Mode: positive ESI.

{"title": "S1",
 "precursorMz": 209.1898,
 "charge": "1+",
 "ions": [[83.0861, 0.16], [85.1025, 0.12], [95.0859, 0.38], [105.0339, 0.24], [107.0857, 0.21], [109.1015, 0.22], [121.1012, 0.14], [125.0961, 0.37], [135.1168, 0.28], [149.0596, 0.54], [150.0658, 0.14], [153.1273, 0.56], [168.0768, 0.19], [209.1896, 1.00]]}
The ion is C14H25O+. Estimated probability 1.00. tR 4.7 min.
Structure candidates for C14H26O2 [M+H-H2O]+, most likely first: 2,4,7,9-Tetramethyl-5-decyne-4,7-diol, CC(C)CC(C)(O)C#CC(C)(O)CC(C)C 0.30; something else 0.70
Annotated peaks: 83.0861 C6H11+; 95.0859 C7H11+; 107.0857 C8H11+; 109.1015 C8H13+; 121.1012 C9H13+ loss of C5H12O; 125.0961 C8H13O+ loss of C6H12; 135.1168 C10H15+ loss of C4H10O; 153.1273 C10H17O+ loss of C4H8; 209.1896 C14H25O+ precursor

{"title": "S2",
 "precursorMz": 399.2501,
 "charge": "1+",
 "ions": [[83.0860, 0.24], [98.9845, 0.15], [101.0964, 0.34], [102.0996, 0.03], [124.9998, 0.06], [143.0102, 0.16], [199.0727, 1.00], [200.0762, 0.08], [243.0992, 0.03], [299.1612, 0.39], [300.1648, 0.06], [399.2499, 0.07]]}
The ion is C18H40O7P+. Estimated probability 1.00. tR 5.3 min.
Annotated peaks: 83.0860 C6H11+; 98.9845 H4O4P+; 101.0964 C6H13O+; 124.9998 C2H6O4P+; 143.0102 C2H8O5P+; 199.0727 C6H16O5P+; 399.2499 C18H40O7P+ precursor

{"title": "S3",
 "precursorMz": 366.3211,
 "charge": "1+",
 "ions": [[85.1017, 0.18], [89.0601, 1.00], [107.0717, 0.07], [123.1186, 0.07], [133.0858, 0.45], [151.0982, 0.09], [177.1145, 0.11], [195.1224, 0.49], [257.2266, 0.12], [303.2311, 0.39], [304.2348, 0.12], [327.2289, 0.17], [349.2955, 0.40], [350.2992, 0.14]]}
Likely formula C19H40O5 ([M+NH4]+, ion C19H44NO5+). Likely class: Organooxygen compounds. Estimated probability 0.94. tR 5.4 min.
Structure candidates for C19H40O5 [M+NH4]+, most likely first: 2-[2-[2-(2-undecoxyethoxy)ethoxy]ethoxy]ethanol, CCCCCCCCCCCOCCOCCOCCOCCO 0.49; something else 0.51
Annotated peaks: 85.1017 C6H13+; 195.1224 C8H19O5+; 349.2955 C19H41O5+ loss of NH3

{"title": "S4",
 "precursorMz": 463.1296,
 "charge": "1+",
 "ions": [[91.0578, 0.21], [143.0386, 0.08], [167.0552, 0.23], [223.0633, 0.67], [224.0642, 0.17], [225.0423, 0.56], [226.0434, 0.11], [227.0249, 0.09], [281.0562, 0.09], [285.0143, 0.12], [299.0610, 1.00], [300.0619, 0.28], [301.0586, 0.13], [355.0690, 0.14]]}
The ion is C23H22F3N2O3S+. Estimated probability 0.92. tR 5.6 min.
Annotated peaks: 91.0578 C4H11S+; 223.0633 C14H9NO2+•; 281.0562 C13H11F2N2OS+; 299.0610 C16H13NO3S+•; 301.0586 C16H8F3N2O+; 355.0690 C19H10F3N2O2+

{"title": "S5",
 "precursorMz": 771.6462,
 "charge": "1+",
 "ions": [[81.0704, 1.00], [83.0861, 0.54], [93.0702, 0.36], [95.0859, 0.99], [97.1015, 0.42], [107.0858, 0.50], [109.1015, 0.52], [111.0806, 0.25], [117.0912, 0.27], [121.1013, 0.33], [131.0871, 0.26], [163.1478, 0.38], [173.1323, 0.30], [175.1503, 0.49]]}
Ion formula probably C47H88NaO6+. tR 5.8 min.
Annotated peaks: 81.0704 C6H9+; 83.0861 C6H11+; 93.0702 C7H9+; 95.0859 C7H11+; 97.1015 C7H13+; 107.0858 C8H11+; 109.1015 C8H13+; 111.0806 C7H11O+; 117.0912 C6H13O2+; 121.1013 C9H13+; 163.1478 C12H19+; 173.1323 C13H17+

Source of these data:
MS platform: Orbitrap (Q-Exactive)
Study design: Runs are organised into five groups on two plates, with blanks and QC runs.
Run type: blank
